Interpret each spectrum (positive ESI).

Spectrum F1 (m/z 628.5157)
95.0858  100 = C7H11+
81.0702  96 = C6H9+
279.2325  92 = C18H31O2+
109.1016  71 = C8H13+
67.0547  57 = C5H7+
135.1174  57 = C10H15+
121.1017  48 = C9H13+
123.1173  38 = C9H15+
277.2169  36 = C18H29O2+
261.2218  35 = C18H29O+
107.0859  34 = C8H11+
297.2431  34 = C18H33O3+
93.0701  30 = C7H9+
147.1174  26 = C11H15+
Call: C36H70NO7+; most likely C36H66O7 as [M+NH4]+. No structure assigned. Retention time: 5.6 min.

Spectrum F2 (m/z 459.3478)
165.0915  100 = C10H13O2+
162.0223  17
81.0702  16 = C6H9+
95.0857  16 = C7H11+
205.1230  12 = C13H17O2+
109.1016  11 = C8H13+
149.0965  11 = C10H13O+
69.0703  9 = C5H9+
177.0916  8 = C11H13O2+
123.1173  8 = C9H15+
191.1074  7 = C12H15O2+
163.1120  7 = C11H15O+
166.0947  6
83.0858  6 = C6H11+
Call: Ion formula C29H47O4+; adduct and structure open. Class: Prenol lipids. Retention time: 5.6 min.

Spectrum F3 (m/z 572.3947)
197.0818  100 = C10H13O4+
95.0857  81 = C7H11+
81.0702  77 = C6H9+
109.1016  66 = C8H13+
69.0704  61 = C5H9+
97.1015  56 = C7H13+
121.1017  52 = C9H13+
93.0702  48 = C7H9+
135.1175  46 = C10H15+
107.0859  43 = C8H11+
83.0859  42 = C6H11+
67.0547  40 = C5H7+
119.0861  38 = C9H11+
149.1329  35 = C11H17+
Call: Best ion formula, uncertain: C34H54NO6+. Retention time: 5.8 min.

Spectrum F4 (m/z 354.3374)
103.0757  100 = C5H11O2+
97.1015  74 = C7H13+
83.0858  72 = C6H11+
95.0858  71 = C7H11+
69.0703  65 = C5H9+
81.0702  58 = C6H9+
109.1016  37 = C8H13+
336.2541  32
111.1173  31 = C8H15+
67.0547  31 = C5H7+
57.0705  30 = C4H9+
71.0859  26 = C5H11+
55.0548  25 = C4H7+
121.1017  23 = C9H13+
Call: Ion formula C22H44NO2+; adduct and structure open. Retention time: 5.7 min.

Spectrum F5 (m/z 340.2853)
168.1752  100 = C11H22N+
198.1499  97 = C11H20NO2+
70.0656  76 = C4H8N+
140.1441  59 = C9H18N+
226.1807  55 = C13H24NO2+
340.2854  53 = C20H38NO3+ precursor
81.0702  44 = C6H9+
95.0858  33 = C7H11+
208.1704  28 = C13H22NO+
84.0447  26 = C4H6NO+
180.1389  23 = C11H18NO+
58.0293  19 = C2H4NO+
67.0547  18 = C5H7+
69.0703  16 = C5H9+
Call: Ion formula C20H38NO3+; adduct and structure open. Retention time: 5.8 min.

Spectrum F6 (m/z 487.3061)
197.0819  100 = C10H13O4+
95.0858  13 = C7H11+
81.0702  10 = C6H9+
198.0851  10
109.1016  9 = C8H13+
237.1126  8 = C13H17O4+
107.0859  6 = C8H11+
196.0739  6
123.1173  6 = C9H15+
93.0701  6 = C7H9+
135.1174  6 = C10H15+
121.1017  5 = C9H13+
231.1020  5 = C14H15O3+
235.0970  5 = C13H15O4+
Call: Ion formula C29H43O6+; adduct and structure open. Class: Prenol lipids. Retention time: 5.6 min.

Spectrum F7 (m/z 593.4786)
95.0858  100 = C7H11+
81.0702  94 = C6H9+
67.0547  53 = C5H7+
109.1016  48 = C8H13+
310.3112  37
121.1017  35 = C9H13+
279.2326  34 = C18H31O2+
83.0858  28 = C6H11+
93.0701  28 = C7H9+
135.1175  26 = C10H15+
69.0703  25 = C5H9+
123.1173  24 = C9H15+
147.1175  22 = C11H15+
119.0860  21 = C9H11+
Call: Ion formula C36H65O6+; adduct and structure open. Class: Fatty Acyls. Retention time: 5.6 min.

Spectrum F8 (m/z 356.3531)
86.0967  100 = C5H12N+
338.3425  89 = C22H44NO+ (H2O lost)
132.1026  67 = C6H14NO2+
83.0858  54 = C6H11+
97.1015  53 = C7H13+
69.0704  47 = C5H9+
95.0858  46 = C7H11+
81.0702  43 = C6H9+
57.0705  37 = C4H9+
109.1017  30 = C8H13+
105.0703  30 = C8H9+
135.1176  30 = C10H15+
303.3055  29 = C22H39+ (2 H2O + NH3 lost)
321.3160  28 = C22H41O+ (H2O + NH3 lost)
Call: C22H46NO2+; most likely C22H45NO2 as [M+H]+. No structure assigned. Retention time: 5.6 min.

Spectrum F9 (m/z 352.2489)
352.2491  100 = C20H34NO4+ precursor
110.0605  66 = C6H8NO+
180.1389  60 = C11H18NO+
81.0702  30 = C6H9+
67.0547  26 = C5H7+
95.0858  25 = C7H11+
94.0654  23 = C6H8N+
80.0498  21 = C5H6N+
93.0701  20 = C7H9+
83.0858  18 = C6H11+
109.1016  17 = C8H13+
234.1494  17 = C14H20NO2+
336.2542  16
69.0703  15 = C5H9+
Call: Ion formula C20H34NO4+; adduct and structure open. Retention time: 5.7 min.

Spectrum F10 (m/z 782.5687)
146.9823  100 = C2H5NaO4P+
86.0967  45 = C5H12N+
184.0741  29
95.0857  9 = C7H11+
599.5025  8 = C37H68NaO4+
81.0702  7 = C6H9+
57.0704  7 = C4H9+
83.0858  6 = C6H11+
71.0859  6 = C5H11+
69.0703  6 = C5H9+
109.1016  5 = C8H13+
67.0547  5 = C5H7+
85.1014  4
600.5059  4
Call: Lipid PC 34:1 (C42H82NO8P, [M+Na]+); chains and positions are not fixed. Retention time: 5.7 min.

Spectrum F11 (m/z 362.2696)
362.2698  100 = C22H36NO3+ precursor
81.0702  52 = C6H9+
179.1438  45 = C12H19O+
95.0858  29 = C7H11+
67.0547  29 = C5H7+
107.0859  26 = C8H11+
93.0702  25 = C7H9+
105.0703  25 = C8H9+
126.1283  24 = C8H16N+
94.0654  23 = C6H8N+
91.0545  23 = C7H7+
58.0293  22 = C2H4NO+
69.0703  22 = C5H9+
79.0546  21 = C6H7+
Call: Ion formula C22H36NO3+; adduct and structure open. Retention time: 5.6 min.

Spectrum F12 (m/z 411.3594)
70.0656  100 = C4H8N+
393.3485  30 = C24H45N2O2+ (H2O lost)
86.0967  16 = C5H12N+
135.1175  14 = C10H15+
95.0858  14 = C7H11+
109.1016  13 = C8H13+
81.0702  13 = C6H9+
277.2166  12
121.1017  10 = C9H13+
107.0859  10 = C8H11+
93.0702  10 = C7H9+
394.3518  8
150.0587  8
69.0703  8 = C5H9+
Call: Best formula C24H46N2O3 as [M+H]+; not identified further. Retention time: 5.5 min.

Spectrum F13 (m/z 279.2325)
81.0702  100 = C6H9+
95.0858  95 = C7H11+
67.0547  67 = C5H7+
109.1016  57 = C8H13+
123.1174  32 = C9H15+
279.2325  26 = C18H31O2+ precursor
69.0703  16 = C5H9+
121.1017  16 = C9H13+
83.0858  13 = C6H11+
97.1015  13 = C7H13+
91.0545  12 = C7H7+
107.0859  12 = C8H11+
135.1175  12 = C10H15+
93.0702  12 = C7H9+
Call: Ion formula C18H31O2+; adduct and structure open. Class: Fatty Acyls. Retention time: 5.5 min.

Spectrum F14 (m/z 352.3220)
95.0858  100 = C7H11+
81.0702  95 = C6H9+
335.2950  78 = C22H39O2+ (NH3 lost)
109.1016  61 = C8H13+
67.0547  46 = C5H7+
123.1173  34 = C9H15+
83.0858  32 = C6H11+
103.0756  31 = C5H11O2+
69.0703  29 = C5H9+
97.1015  22 = C7H13+
135.1175  20 = C10H15+
336.2985  20
57.0704  20 = C4H9+
71.0859  18 = C5H11+
Call: Ion formula C22H42NO2+; adduct and structure open. Class: Fatty Acyls. Retention time: 5.6 min.

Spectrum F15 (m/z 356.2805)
338.2698  100 = C20H36NO3+ (H2O lost)
310.2749  57 = C19H36NO2+ (CH2O2 lost)
95.0858  57 = C7H11+
74.0241  46 = C2H4NO2+
81.0702  44 = C6H9+
292.2641  42 = C19H34NO+ (CH2O2 + H2O lost)
62.0606  38 = C2H8NO+
109.1016  30 = C8H13+
83.0858  26 = C6H11+
97.1015  23 = C7H13+
339.2727  23
69.0703  23 = C5H9+
320.2595  22 = C20H34NO2+ (2 H2O lost)
121.1016  19 = C9H13+
Call: C20H38NO4+; most likely C20H37NO4 as [M+H]+. No structure assigned. Retention time: 5.8 min.

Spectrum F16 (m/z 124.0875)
124.0875  100 = C6H10N3+ precursor
83.0607  5 = C4H7N2+ (C2H3N lost)
84.0447  5
107.0607  3 = C6H7N2+ (NH3 lost)
84.0559  2 = C3H6N3+ (C3H4 lost)
82.0654  1 = C5H8N+ (CH2N2 lost)
84.0810  1 = C5H10N+ (CN2 lost)
97.0763  1 = C5H9N2+ (HCN lost)
Call: Ion formula C6H10N3+; adduct and structure open. Class: Diazines. Retention time: 5.6 min.

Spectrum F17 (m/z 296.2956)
228.2328  100 = C14H30NO+ (C5H8 lost)
81.0702  99 = C6H9+
296.2955  99 = C19H38NO+ precursor
95.0858  83 = C7H11+
109.1016  67 = C8H13+
256.2640  53 = C16H34NO+ (C3H4 lost)
279.2328  52
57.0705  51 = C4H9+
67.0547  45 = C5H7+
83.0858  39 = C6H11+
69.0704  37 = C5H9+
71.0860  37 = C5H11+
97.1015  34 = C7H13+
123.1174  32 = C9H15+
Call: C19H38NO+; most likely C19H37NO as [M+H]+. No structure assigned. Retention time: 5.7 min.

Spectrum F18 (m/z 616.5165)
279.2325  100 = C18H31O2+
95.0858  71 = C7H11+
81.0702  66 = C6H9+
109.1016  45 = C8H13+
297.2430  45 = C18H33O3+
235.2062  36 = C16H27O+
67.0547  32 = C5H7+
135.1174  31 = C10H15+
121.1017  30 = C9H13+
123.1173  29 = C9H15+
217.1956  28 = C16H25+
97.1015  27 = C7H13+
261.2218  26 = C18H29O+
69.0703  26 = C5H9+
Call: C35H70NO7+; most likely C35H66O7 as [M+NH4]+. No structure assigned. Class: Fatty Acyls. Retention time: 5.7 min.

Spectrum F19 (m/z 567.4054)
423.3630  100 = C30H47O+
95.0858  100 = C7H11+
201.1648  86 = C15H21+
203.1802  66 = C15H23+
145.0501  57 = C6H9O4+
109.1016  53 = C8H13+
107.0859  47 = C8H11+
81.0702  43 = C6H9+
121.1017  42 = C9H13+
424.3663  37
135.1174  36 = C10H15+
177.1644  35 = C13H21+
189.1646  35 = C14H21+
119.0860  35 = C9H11+
Call: Ion formula C36H55O5+; adduct and structure open. Class: Prenol lipids. Retention time: 5.6 min.

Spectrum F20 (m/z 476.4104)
165.0916  100 = C10H13O2+
81.0702  77 = C6H9+
95.0858  75 = C7H11+
109.1016  75 = C8H13+
107.0859  67 = C8H11+
121.1017  64 = C9H13+
93.0702  43 = C7H9+
133.1019  42 = C10H13+
135.1175  41 = C10H15+
123.1174  40 = C9H15+
69.0704  39 = C5H9+
119.0861  37 = C9H11+
149.1330  33 = C11H17+
147.1175  32 = C11H15+
Call: C30H54NO3+; most likely C30H50O3 as [M+NH4]+. No structure assigned. Class: Prenol lipids. Retention time: 5.7 min.

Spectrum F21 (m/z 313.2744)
95.0858  100 = C7H11+
81.0702  97 = C6H9+
69.0703  92 = C5H9+
83.0858  86 = C6H11+
97.1015  85 = C7H13+
109.1016  61 = C8H13+
67.0547  48 = C5H7+
121.1017  44 = C9H13+
55.0548  43 = C4H7+
135.1175  36 = C10H15+
123.1174  34 = C9H15+
107.0859  33 = C8H11+
149.1330  30 = C11H17+
57.0705  29 = C4H9+
Call: Ion formula C19H37O3+; adduct and structure open. Retention time: 5.5 min.

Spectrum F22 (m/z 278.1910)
278.1909  100 = C20H24N+ precursor
81.0702  78 = C6H9+
95.0858  69 = C7H11+
67.0547  52 = C5H7+
91.0544  44 = C7H7+
233.1330  38 = C18H17+ (C2H7N lost)
109.1016  36 = C8H13+
105.0703  34 = C8H9+
117.0703  31 = C9H9+
123.1174  15 = C9H15+
121.1017  14 = C9H13+
93.0701  14 = C7H9+
135.1175  12 = C10H15+
83.0858  11 = C6H11+
Call: Ion formula C20H24N+; adduct and structure open. Class: Dibenzocycloheptenes. Retention time: 5.8 min.

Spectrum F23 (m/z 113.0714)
83.0607  100 = C4H7N2+ (CH2O lost)
113.0713  35 = C5H9N2O+ precursor
96.0446  27 = C5H6NO+ (NH3 lost)
70.0656  23 = C4H8N+ (HNCO lost)
72.0812  19
83.0858  15
68.0500  14 = C4H6N+ (CH3NO lost)
86.0716  14
95.0606  13 = C5H7N2+ (H2O lost)
96.0809  11
59.0610  11 = C2H7N2+ (C3H2O lost)
58.0657  11 = C3H8N+ (C2HNO lost)
55.0549  10 = C4H7+ (CH2N2O lost)
72.0448  10 = C3H6NO+ (C2H3N lost)
Call: Ion formula C5H9N2O+; adduct and structure open. Retention time: 5.8 min.

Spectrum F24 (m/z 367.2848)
349.2745  100 = C22H37O3+ (H2O lost)
331.2641  43 = C22H35O2+ (2 H2O lost)
179.1437  38 = C12H19O+
350.2779  23
95.0858  19 = C7H11+
71.0859  18 = C5H11+
303.2690  18 = C21H35O+ (CH2O2 + H2O lost)
293.2118  16 = C18H29O3+ (C4H10O lost)
99.0807  16 = C6H11O+
81.0702  14 = C6H9+
109.1016  14 = C8H13+
69.0703  13 = C5H9+
123.0810  13 = C8H11O+
251.2013  13 = C16H27O2+
Call: C22H39O4+; most likely C22H38O4 as [M+H]+. No structure assigned. Retention time: 5.8 min.

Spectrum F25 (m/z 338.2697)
338.2697  100 = C20H36NO3+ precursor
126.1283  75 = C8H16N+
198.1499  75 = C11H20NO2+
166.1595  73 = C11H20N+
238.1807  72 = C14H24NO2+
70.0656  67 = C4H8N+
67.0547  39 = C5H7+
81.0702  32 = C6H9+
93.0701  31 = C7H9+
58.0293  31 = C2H4NO+
220.1701  30 = C14H22NO+
109.1016  28 = C8H13+
82.0654  24 = C5H8N+
95.0857  24 = C7H11+
Call: Ion formula C20H36NO3+; adduct and structure open. Retention time: 5.7 min.

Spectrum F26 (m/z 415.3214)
153.0551  100 = C8H9O3+
69.0703  29 = C5H9+
83.0858  17 = C6H11+
193.0870  12 = C11H13O3+
95.0858  12 = C7H11+
81.0702  11 = C6H9+
97.1015  10 = C7H13+
137.0605  9 = C8H9O2+
57.0705  9 = C4H9+
154.0584  8
111.1173  8 = C8H15+
109.1016  8 = C8H13+
167.0708  6 = C9H11O3+
179.0710  6 = C10H11O3+
Call: Ion formula C27H43O3+; adduct and structure open. Class: Prenol lipids. Retention time: 5.7 min.

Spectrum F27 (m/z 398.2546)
398.2547  100 = C21H36NO6+ precursor
110.0605  81 = C6H8NO+
180.1390  64 = C11H18NO+
352.2492  33 = C20H34NO4+ (CH2O2 lost)
234.1495  32 = C14H20NO2+
80.0498  28 = C5H6N+
94.0654  26 = C6H8N+
81.0702  23 = C6H9+
95.0858  20 = C7H11+
106.0656  17 = C7H8N+
380.2439  17 = C21H34NO5+ (H2O lost)
69.0704  17 = C5H9+
162.1281  16 = C11H16N+
334.2384  16 = C20H32NO3+ (CH2O2 + H2O lost)
Call: Ion formula C21H36NO6+; adduct and structure open. Retention time: 5.7 min.

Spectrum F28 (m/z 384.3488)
338.3426  100 = C22H44NO+ (CH2O2 lost)
83.0859  43 = C6H11+
97.1015  42 = C7H13+
69.0703  36 = C5H9+
321.3158  32 = C22H41O+ (CH5NO2 lost)
95.0858  29 = C7H11+
339.3460  29
57.0705  26 = C4H9+
81.0702  26 = C6H9+
135.1175  24 = C10H15+
109.1016  23 = C8H13+
303.3053  21 = C22H39+ (CH7NO3 lost)
111.1173  20 = C8H15+
71.0860  20 = C5H11+
Call: C23H46NO3+; most likely C23H45NO3 as [M+H]+. No structure assigned. Retention time: 5.8 min.

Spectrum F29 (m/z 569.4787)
97.1014  100 = C7H13+
83.0858  74 = C6H11+
69.0703  72 = C5H9+
95.0857  59 = C7H11+
253.2167  57 = C16H29O2+
217.1956  55 = C16H25+
81.0702  53 = C6H9+
235.2061  51 = C16H27O+
111.1172  51 = C8H15+
121.1017  48 = C9H13+
135.1174  42 = C10H15+
109.1016  39 = C8H13+
263.2374  36 = C18H31O+
281.2480  34 = C18H33O2+
Call: Best ion formula, uncertain: C34H65O6+. Retention time: 5.7 min.

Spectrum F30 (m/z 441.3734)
95.0857  100 = C7H11+
109.1016  72 = C8H13+
107.0859  54 = C8H11+
121.1017  53 = C9H13+
81.0702  53 = C6H9+
135.1174  49 = C10H15+
149.1329  38 = C11H17+
161.1328  37 = C12H17+
123.1173  37 = C9H15+
163.1484  37 = C12H19+
119.0861  36 = C9H11+
147.1174  36 = C11H15+
133.1018  35 = C10H13+
175.1488  34 = C13H19+
Call: Neutral formula C30H48O2 ([M+H]+); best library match 22-Hydoxy-2-hopen-1-one, SMILES CC(C)(O)C1CCC2(C)C1CCC1(C)C2CCC2C3(C)C(=O)C=CC(C)(C)C3CCC21C. Alternative with the same formula: Soyaspongenol C (CC1(C)C=CC2(C)CCC3(C)C(=CCC4C5(C)CCC(O)C(C)(CO)C5CCC43C)C2C1). Retention time: 5.6 min.

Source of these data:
Organism: Mus musculus
Acquired on: Q-Exactive
Study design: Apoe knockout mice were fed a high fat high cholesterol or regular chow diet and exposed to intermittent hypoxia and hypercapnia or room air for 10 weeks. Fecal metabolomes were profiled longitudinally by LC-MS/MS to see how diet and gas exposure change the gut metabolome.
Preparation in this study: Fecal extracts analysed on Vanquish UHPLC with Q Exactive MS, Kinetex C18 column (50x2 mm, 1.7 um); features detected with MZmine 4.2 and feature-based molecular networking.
Sample metadata: genotype: Apoe knockout; material: feces
Title: ApoEKO IHC mousegut
Repository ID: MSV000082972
